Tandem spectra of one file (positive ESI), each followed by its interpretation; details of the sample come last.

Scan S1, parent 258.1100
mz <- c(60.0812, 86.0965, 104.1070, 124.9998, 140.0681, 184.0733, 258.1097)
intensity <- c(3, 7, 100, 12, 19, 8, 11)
annotation <- c("C3H10N+", "C5H12N+", "C5H14NO+", "C2H6O4P+", NA, "C5H15NO4P+ (loss of C3H6O2)", "precursor")
Interpretation: [M+H]+ of Glycero-3-phosphocholine (C8H20NO6P); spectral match. C(COP(=O)([O-])OCC(O)CO)[N+](C)(C)C Regioisomers cannot be ruled out by MS2. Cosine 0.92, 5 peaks. It comes off at 15 s.

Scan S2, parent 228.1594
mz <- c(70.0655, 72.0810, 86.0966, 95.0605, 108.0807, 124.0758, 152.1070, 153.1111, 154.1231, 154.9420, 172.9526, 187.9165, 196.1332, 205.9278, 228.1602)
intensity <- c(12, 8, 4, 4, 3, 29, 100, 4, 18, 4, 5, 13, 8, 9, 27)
annotation <- c("C4H8N+", "C4H10N+", "C5H12N+", NA, NA, "C7H10NO+", "C9H14NO+ (loss of C3H8O2)", NA, "C9H16NO+ (loss of C3H6O2)", NA, NA, NA, "C11H18NO2+ (loss of CH4O)", NA, "precursor")
Interpretation: The ion is C12H22NO3+. It comes off at 28 s.

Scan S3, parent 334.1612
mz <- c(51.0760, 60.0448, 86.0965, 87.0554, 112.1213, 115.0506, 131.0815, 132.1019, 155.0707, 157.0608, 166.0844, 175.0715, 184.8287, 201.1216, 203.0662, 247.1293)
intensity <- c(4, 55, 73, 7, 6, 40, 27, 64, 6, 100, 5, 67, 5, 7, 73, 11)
annotation <- c(NA, "C2H6NO+", "C5H12N+", "C3H7N2O+", NA, "C4H7N2O2+", "C5H11N2O2+", "C6H14NO2+", "C8H11O3+", "C6H9N2O3+", NA, "C6H11N2O4+", NA, NA, "C7H11N2O5+", "C10H19N2O5+ (loss of C3H5NO2)")
Interpretation: C13H24N3O7+; most likely C13H23N3O7 as [M+H]+. No structure assigned. It comes off at 39 s.
Possible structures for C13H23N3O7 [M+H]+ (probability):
Ser-Asp-Leu, CC(C)CC(NC(=O)C(CC(=O)O)NC(=O)C(N)CO)C(=O)O: 0.08
Ser-Asp-Ile, CCC(C)C(NC(=O)C(CC(=O)O)NC(=O)C(N)CO)C(=O)O: 0.05
not listed: 0.87

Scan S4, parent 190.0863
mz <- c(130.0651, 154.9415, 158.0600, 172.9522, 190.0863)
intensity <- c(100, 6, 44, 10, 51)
annotation <- c("C9H8N+ (loss of C2H4O2)", NA, "C10H8NO+ (loss of CH4O)", NA, "precursor")
Interpretation: The ion is C11H12NO2+. It comes off at 45 s.
Possible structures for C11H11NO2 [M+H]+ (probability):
1-(1H-indol-3-yl)-2-methoxyethanone, COCC(=O)c1c[nH]c2ccccc12: 0.07
Methyl 2-(1H-indol-2-yl)acetate, COC(=O)Cc1cc2ccccc2[nH]1: 0.03
not listed: 0.90

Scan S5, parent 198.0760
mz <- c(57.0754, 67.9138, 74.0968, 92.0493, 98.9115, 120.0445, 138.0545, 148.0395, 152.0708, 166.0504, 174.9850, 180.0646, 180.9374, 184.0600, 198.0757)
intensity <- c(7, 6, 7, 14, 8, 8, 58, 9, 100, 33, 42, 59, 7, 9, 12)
annotation <- c(NA, NA, NA, "C6H6N+", NA, "C7H6NO+ (loss of C2H6O3)", "C7H8NO2+ (loss of C2H4O2)", "C8H6NO2+ (loss of CH6O2)", "C8H10NO2+ (loss of CH2O2)", "C8H8NO3+ (loss of CH4O)", NA, NA, NA, "C8H10NO4+ (loss of CH2)", "precursor")
Interpretation: C9H12NO4+; most likely C9H11NO4 as [M+H]+. No structure assigned. It comes off at 108 s.

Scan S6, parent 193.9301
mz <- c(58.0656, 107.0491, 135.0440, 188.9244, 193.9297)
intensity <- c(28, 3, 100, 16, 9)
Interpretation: Not annotated. It comes off at 109 s.

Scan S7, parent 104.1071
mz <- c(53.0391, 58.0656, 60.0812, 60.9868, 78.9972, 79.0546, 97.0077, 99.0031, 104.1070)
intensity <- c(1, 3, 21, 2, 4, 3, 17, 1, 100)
annotation <- c("C4H5+ (loss of CH9NO)", "C3H8N+ (loss of C2H6O)", "C3H10N+ (loss of C2H4O)", NA, NA, NA, NA, NA, "precursor")
Interpretation: The ion is C5H14NO+. Class: Organonitrogen compounds. May be an in-source fragment. It comes off at 137 s.

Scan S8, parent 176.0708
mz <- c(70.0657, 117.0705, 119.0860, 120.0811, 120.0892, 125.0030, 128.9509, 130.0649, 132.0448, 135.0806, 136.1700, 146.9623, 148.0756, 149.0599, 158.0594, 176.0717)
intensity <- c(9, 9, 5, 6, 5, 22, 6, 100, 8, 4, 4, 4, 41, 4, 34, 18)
annotation <- c(NA, "C9H9+ (loss of CHNO2)", NA, "C8H10N+ (loss of C2O2)", NA, NA, NA, "C9H8N+ (loss of CH2O2)", "C8H6NO+ (loss of C2H4O)", NA, NA, NA, "C9H10NO+ (loss of CO)", "C9H9O2+ (loss of HCN)", "C10H8NO+ (loss of H2O)", "precursor")
Interpretation: C10H10NO2+; most likely C10H9NO2 as [M+H]+. No structure assigned. It comes off at 140 s.

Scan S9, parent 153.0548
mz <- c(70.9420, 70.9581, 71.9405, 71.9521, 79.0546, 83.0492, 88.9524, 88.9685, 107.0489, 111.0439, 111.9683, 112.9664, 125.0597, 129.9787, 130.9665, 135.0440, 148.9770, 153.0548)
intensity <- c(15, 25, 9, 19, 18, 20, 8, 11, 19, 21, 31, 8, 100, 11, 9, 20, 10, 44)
annotation <- c(NA, NA, NA, NA, "C6H7+ (loss of C2H2O3)", "C5H7O+ (loss of C3H2O2)", NA, NA, "C7H7O+ (loss of CH2O2)", "C6H7O2+ (loss of C2H2O)", NA, NA, "C7H9O2+ (loss of CO)", NA, NA, "C8H7O2+ (loss of H2O)", NA, "precursor")
Interpretation: The ion is C8H9O3+. It comes off at 147 s.
Possible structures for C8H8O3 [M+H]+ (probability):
Ortho-Vanillin, COc1cccc(C=O)c1O: 0.07
4-methyl-5-(2-oxopropylidene)furan-2-one, CC(=O)C=C1OC(=O)C=C1C: 0.05
4-hydroxyphenylacetic acid, O=C(O)Cc1ccc(O)cc1: 0.03
not listed: 0.85

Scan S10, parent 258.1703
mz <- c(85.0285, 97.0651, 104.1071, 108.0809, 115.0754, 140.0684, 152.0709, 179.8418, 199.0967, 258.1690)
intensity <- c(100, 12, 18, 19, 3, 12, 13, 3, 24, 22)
annotation <- c("C4H5O2+", "C6H9O+", "C5H14NO+", "C7H10N+", NA, NA, NA, NA, "C10H15O4+ (loss of C3H9N)", "precursor")
Interpretation: The ion is C13H24NO4+. Class: Fatty Acyls. It comes off at 152 s.

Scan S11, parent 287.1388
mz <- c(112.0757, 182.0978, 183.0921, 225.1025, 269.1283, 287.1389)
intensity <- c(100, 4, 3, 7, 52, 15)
annotation <- c("C6H10NO+", NA, NA, "C14H13N2O+ (loss of C2H6O2)", "C16H17N2O2+ (loss of H2O)", "precursor")
Interpretation: The ion is C16H19N2O3+. It comes off at 170 s.

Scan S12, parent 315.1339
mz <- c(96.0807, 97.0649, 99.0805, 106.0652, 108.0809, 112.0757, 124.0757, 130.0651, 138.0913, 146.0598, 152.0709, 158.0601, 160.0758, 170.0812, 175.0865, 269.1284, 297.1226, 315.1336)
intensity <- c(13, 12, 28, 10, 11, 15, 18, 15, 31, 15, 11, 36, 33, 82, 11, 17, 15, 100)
annotation <- c("C6H10N+", "C6H9O+", "C6H11O+", "C7H8N+", "C7H10N+", "C6H10NO+", "C7H10NO+", "C9H8N+", "C8H12NO+", "C9H8NO+", "C8H10NO2+", "C10H8NO+", "C10H10NO+", "C8H12NO3+", "C10H11N2O+", "C16H17N2O2+ (loss of CH2O2)", "C17H17N2O3+ (loss of H2O)", "precursor")
Interpretation: C17H19N2O4+; most likely C17H18N2O4 as [M+H]+. No structure assigned. It comes off at 171 s.

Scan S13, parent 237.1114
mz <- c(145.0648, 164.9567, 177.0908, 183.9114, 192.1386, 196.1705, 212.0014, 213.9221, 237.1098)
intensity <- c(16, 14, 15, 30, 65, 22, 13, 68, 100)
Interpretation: No annotation. It comes off at 173 s.

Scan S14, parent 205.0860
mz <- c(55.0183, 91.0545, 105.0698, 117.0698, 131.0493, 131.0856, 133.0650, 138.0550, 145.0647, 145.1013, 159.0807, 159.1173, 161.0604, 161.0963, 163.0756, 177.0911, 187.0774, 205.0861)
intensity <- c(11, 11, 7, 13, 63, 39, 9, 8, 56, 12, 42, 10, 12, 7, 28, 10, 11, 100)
annotation <- c("C3H3O+", "C7H7+", "C8H9+", "C9H9+ (loss of C3H4O3)", "C9H7O+ (loss of C3H6O2)", "C10H11+ (loss of C2H2O3)", "C9H9O+ (loss of C3H4O2)", NA, "C10H9O+ (loss of C2H4O2)", NA, "C11H11O+ (loss of CH2O2)", NA, "C10H9O2+ (loss of C2H4O)", "C11H13O+ (loss of CO2)", "C10H11O2+ (loss of C2H2O)", "C11H13O2+ (loss of CO)", NA, "precursor")
Interpretation: The ion is C12H13O3+. It comes off at 174 s.

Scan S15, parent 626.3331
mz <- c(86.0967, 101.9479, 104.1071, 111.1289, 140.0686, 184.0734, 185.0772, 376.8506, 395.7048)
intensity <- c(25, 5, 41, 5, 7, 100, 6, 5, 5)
annotation <- c("C5H12N+", NA, "C5H14NO+", NA, NA, "C5H15NO4P+", NA, NA, NA)
Interpretation: C28H53NO12P+; most likely C28H52NO12P as [M+H]+. No structure assigned. It comes off at 185 s.

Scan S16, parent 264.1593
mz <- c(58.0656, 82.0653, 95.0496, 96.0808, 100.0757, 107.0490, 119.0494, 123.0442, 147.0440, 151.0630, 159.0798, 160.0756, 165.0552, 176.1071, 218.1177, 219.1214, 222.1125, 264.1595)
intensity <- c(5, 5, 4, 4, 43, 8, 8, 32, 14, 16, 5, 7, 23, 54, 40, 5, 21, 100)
annotation <- c("C3H8N+", "C5H8N+", "C6H7O+", "C6H10N+", "C5H10NO+", "C7H7O+", "C8H7O+", "C7H7O2+", "C9H7O2+", "C8H9NO2+•", "C11H11O+", "C10H10NO+", "C9H9O3+ (loss of C6H13N)", "C11H14NO+ (loss of C4H8O2)", "C13H16NO2+ (loss of C2H6O)", NA, "C12H16NO3+ (loss of C3H6)", "precursor")
Interpretation: The ion is C15H22NO3+. It comes off at 192 s.

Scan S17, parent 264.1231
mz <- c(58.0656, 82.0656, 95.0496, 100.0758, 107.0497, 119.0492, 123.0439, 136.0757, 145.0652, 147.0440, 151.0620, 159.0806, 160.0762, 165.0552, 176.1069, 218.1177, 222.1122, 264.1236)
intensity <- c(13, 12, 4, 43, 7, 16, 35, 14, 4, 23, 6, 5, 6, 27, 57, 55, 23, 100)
annotation <- c("C3H8N+", "C5H8N+", "C6H7O+", "C5H10NO+", "C7H7O+", "C8H7O+", "C7H7O2+", "C8H10NO+", "C10H9O+", "C9H7O2+", NA, "C11H11O+", "C10H10NO+", "C9H9O3+ (loss of C5H9NO)", "C11H14NO+ (loss of C3H4O3)", "C13H16NO2+ (loss of CH2O2)", "C12H16NO3+ (loss of C2H2O)", "precursor")
Interpretation: C14H18NO4+; most likely C14H17NO4 as [M+H]+. No structure assigned. Class: Carboxylic acids and derivatives. It comes off at 193 s.
Possible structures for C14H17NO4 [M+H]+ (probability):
CC(=O)C=C(C)NC(Cc1ccc(O)cc1)C(=O)O (in silico): 0.11
not listed: 0.89

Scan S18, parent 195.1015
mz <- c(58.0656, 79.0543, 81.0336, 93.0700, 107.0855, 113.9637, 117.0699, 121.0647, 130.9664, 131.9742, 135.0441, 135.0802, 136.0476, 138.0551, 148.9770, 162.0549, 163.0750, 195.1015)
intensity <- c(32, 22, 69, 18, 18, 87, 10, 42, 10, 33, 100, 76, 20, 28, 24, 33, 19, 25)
annotation <- c(NA, "C6H7+", "C5H5O+", "C7H9+", "C8H11+ (loss of C3H4O3)", NA, "C9H9+ (loss of C2H6O3)", "C8H9O+ (loss of C3H6O2)", NA, NA, "C8H7O2+ (loss of C3H8O)", "C9H11O+ (loss of C2H4O2)", NA, NA, NA, NA, "C10H11O2+ (loss of CH4O)", "precursor")
Interpretation: The ion is C11H15O3+. It comes off at 197 s.

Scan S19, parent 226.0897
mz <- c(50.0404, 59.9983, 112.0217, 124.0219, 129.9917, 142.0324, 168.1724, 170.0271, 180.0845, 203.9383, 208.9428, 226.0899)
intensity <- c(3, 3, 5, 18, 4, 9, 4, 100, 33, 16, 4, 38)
annotation <- c(NA, NA, "C5H6NS+", "C6H6NS+", NA, "C6H8NOS+ (loss of C5H8O)", NA, "C7H8NO2S+ (loss of C4H8)", "C10H14NS+ (loss of CH2O2)", NA, NA, "precursor")
Interpretation: Best ion formula, uncertain: C11H16NO2S+. It comes off at 197 s.

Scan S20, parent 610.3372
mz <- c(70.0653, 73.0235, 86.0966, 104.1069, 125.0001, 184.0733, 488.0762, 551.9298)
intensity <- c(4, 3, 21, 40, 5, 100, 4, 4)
annotation <- c(NA, NA, "C5H12N+", "C5H14NO+", "C2H6O4P+", "C5H15NO4P+", NA, NA)
Interpretation: C28H53NO11P+; most likely C28H52NO11P as [M+H]+. No structure assigned. It comes off at 199 s.
Possible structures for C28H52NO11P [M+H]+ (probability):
CCCCCC(O)C=CC1OC(O)CC(O)C1CC=CCCCC(=O)OC(CO)COP(=O)([O-])OCC[N+](C)(C)C (in silico): 0.20
not listed: 0.80

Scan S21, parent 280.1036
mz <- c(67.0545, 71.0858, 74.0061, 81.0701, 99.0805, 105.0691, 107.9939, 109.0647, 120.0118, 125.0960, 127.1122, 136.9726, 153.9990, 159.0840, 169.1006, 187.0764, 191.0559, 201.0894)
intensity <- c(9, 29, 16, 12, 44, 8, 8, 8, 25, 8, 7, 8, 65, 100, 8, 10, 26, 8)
annotation <- c("C5H7+", "C5H11+", "C2H4NS+", "C6H9+", "C6H11O+", "C8H9+", "C2H6NS2+", "C7H9O+", "C3H6NO2S+", "C8H13O+", "C8H15O+", "C3H5O2S2+", "C3H8NO2S2+", "C8H15OS+", NA, NA, "C8H15OS2+ (loss of C3H7NO2)", NA)
Interpretation: C11H22NO3S2+; most likely C11H21NO3S2 as [M+H]+. No structure assigned. Class: Carboxylic acids and derivatives. It comes off at 207 s.
Possible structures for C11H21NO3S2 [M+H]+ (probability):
CCCCCC(=O)CCSSCC(N)C(=O)O (in silico): 0.22
not listed: 0.78

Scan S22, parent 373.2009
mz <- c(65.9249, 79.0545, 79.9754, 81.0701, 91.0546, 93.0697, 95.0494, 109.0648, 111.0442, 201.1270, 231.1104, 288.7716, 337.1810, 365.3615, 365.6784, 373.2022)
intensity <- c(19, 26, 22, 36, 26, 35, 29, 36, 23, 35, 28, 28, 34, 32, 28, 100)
annotation <- c(NA, "C6H7+", NA, "C6H9+", "C7H7+", "C7H9+", "C6H7O+", "C7H9O+", "C6H7O2+", "C14H17O+", NA, NA, "C22H25O3+ (loss of 2 H2O)", NA, NA, "precursor")
Interpretation: The ion is C22H29O5+. It comes off at 227 s.

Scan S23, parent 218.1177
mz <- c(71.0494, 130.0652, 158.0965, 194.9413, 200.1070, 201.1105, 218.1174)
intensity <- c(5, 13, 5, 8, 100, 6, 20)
annotation <- c("C4H7O+", "C9H8N+ (loss of C4H8O2)", "C11H12N+ (loss of C2H4O2)", NA, "C13H14NO+ (loss of H2O)", NA, "precursor")
Interpretation: C13H16NO2+; most likely C13H15NO2 as [M+H]+. No structure assigned. Class: Indoles and derivatives. It comes off at 229 s.
Possible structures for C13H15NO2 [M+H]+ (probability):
4-(1H-indol-3-yl)-3-methylbutanoic acid, CC(CC(=O)O)Cc1c[nH]c2ccccc12: 0.46
3-hydroxy-5-(1H-indol-3-yl)pentan-2-one, CC(=O)C(O)CCc1c[nH]c2ccccc12: 0.12
CCC(=O)C(O)Cc1c[nH]c2ccccc12 (in silico): 0.04
1-hydroxy-1-(1H-indol-3-yl)-3-methylbutan-2-one, CC(C)C(=O)C(O)c1c[nH]c2ccccc12: 0.03
not listed: 0.35

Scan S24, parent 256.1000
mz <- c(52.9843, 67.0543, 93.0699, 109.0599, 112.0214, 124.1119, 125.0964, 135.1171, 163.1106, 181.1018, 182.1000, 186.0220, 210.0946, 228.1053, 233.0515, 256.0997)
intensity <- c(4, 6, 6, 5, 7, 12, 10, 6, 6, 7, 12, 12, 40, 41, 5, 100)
annotation <- c(NA, "C5H7+", "C7H9+", NA, "C5H6NS+", "C8H14N+", "C8H13O+", "C10H15+", NA, NA, "C10H16NS+ (loss of C2H2O3)", "C7H8NO3S+ (loss of C5H10)", "C11H16NOS+ (loss of CH2O2)", "C11H18NO2S+ (loss of CO)", NA, "precursor")
Interpretation: The ion is C12H18NO3S+. It comes off at 229 s.

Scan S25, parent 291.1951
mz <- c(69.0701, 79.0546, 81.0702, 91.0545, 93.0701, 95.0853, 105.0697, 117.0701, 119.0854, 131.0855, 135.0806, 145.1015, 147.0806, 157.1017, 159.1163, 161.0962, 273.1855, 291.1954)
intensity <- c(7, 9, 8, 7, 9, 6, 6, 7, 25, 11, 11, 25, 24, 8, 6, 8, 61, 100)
annotation <- c("C5H9+", "C6H7+", "C6H9+", "C7H7+", "C7H9+", "C7H11+", "C8H9+", "C9H9+", "C9H11+", "C10H11+", "C9H11O+", "C11H13+", "C10H11O+", "C12H13+", "C12H15+", "C11H13O+", "C18H25O2+ (loss of H2O)", "precursor")
Interpretation: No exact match. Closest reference: Prostaglandin A1, CCCCCC(O)C=CC1C=CC(=O)C1CCCCCCC(=O)O ([M+H-H2O]+ 319.2268), shifted by -28.0313 (-C2H4). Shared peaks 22, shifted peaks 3. Ion formula C18H27O3+. The link is tentative. It comes off at 230 s.

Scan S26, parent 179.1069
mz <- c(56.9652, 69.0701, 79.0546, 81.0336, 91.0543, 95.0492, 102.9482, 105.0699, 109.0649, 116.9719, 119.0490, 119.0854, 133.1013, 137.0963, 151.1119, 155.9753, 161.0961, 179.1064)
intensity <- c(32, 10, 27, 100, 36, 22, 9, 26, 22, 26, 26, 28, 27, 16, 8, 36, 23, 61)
annotation <- c(NA, "C5H9+", "C6H7+", "C5H5O+ (loss of C6H10O)", "C7H7+ (loss of C4H8O2)", "C6H7O+ (loss of C5H8O)", NA, "C8H9+ (loss of C3H6O2)", "C7H9O+ (loss of C4H6O)", NA, "C8H7O+ (loss of C3H8O)", "C9H11+ (loss of C2H4O2)", "C10H13+ (loss of CH2O2)", "C9H13O+ (loss of C2H2O)", "C10H15O+ (loss of CO)", NA, "C11H13O+ (loss of H2O)", "precursor")
Interpretation: The ion is C11H15O2+. It comes off at 239 s.

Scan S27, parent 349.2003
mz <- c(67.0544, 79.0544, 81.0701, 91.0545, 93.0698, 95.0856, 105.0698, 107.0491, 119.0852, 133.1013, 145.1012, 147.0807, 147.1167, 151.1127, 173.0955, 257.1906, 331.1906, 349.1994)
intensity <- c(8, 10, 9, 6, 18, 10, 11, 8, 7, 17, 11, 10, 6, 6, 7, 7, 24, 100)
annotation <- c("C5H7+", "C6H7+", "C6H9+", "C7H7+", "C7H9+", "C7H11+", "C8H9+", "C7H7O+", "C9H11+", "C10H13+", "C11H13+", "C10H11O+", "C11H15+", "C10H15O+", "C12H13O+", "C18H25O+ (loss of C2H4O4)", "C20H27O4+ (loss of H2O)", "precursor")
Interpretation: The ion is C20H29O5+. It comes off at 239 s.

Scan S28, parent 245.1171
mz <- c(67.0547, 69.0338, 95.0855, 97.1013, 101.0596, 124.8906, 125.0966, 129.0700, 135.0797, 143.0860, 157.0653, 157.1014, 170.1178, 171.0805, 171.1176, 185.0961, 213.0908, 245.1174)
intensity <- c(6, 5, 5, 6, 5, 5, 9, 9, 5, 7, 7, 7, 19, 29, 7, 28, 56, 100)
annotation <- c("C5H7+", "C4H5O+", "C7H11+", "C7H13+", "C5H9O2+", NA, "C8H13O+", "C10H9+", "C9H11O+", "C11H11+", "C11H9O+ (loss of C4H8O2)", "C12H13+ (loss of C3H4O3)", NA, "C12H11O+ (loss of C3H6O2)", "C13H15+ (loss of C2H2O3)", "C13H13O+ (loss of C2H4O2)", "C14H13O2+ (loss of CH4O)", "precursor")
Interpretation: The ion is C15H17O3+. It comes off at 243 s.

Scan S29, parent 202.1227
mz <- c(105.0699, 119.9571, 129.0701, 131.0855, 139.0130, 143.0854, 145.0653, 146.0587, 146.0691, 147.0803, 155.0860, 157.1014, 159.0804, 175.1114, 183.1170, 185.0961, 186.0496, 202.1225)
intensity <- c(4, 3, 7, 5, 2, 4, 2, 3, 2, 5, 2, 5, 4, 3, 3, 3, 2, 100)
annotation <- c("C8H9+ (loss of C5H7NO)", NA, "C10H9+ (loss of C3H7NO)", "C10H11+ (loss of C3H5NO)", NA, "C11H11+ (loss of C2H5NO)", "C10H9O+ (loss of C3H7N)", NA, NA, "C10H11O+ (loss of C3H5N)", "C12H11+ (loss of CH5NO)", "C12H13+ (loss of CH3NO)", "C11H11O+ (loss of C2H5N)", "C12H15O+ (loss of HCN)", NA, "C13H13O+ (loss of NH3)", NA, "precursor")
Interpretation: The ion is C13H16NO+. It comes off at 245 s.

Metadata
Organism: Mus musculus
Mass spectrometer: Q Exactive
Preparation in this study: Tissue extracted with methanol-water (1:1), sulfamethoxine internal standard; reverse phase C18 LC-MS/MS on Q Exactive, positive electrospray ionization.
Sample metadata: extract: methanol-water (1:1); method: C18 reverse phase, positive ESI, Q Exactive; sex: female; material: kidney
Title: ABX 3D Mouse Plates 17-21
Tags: Antibiotics, mouse models
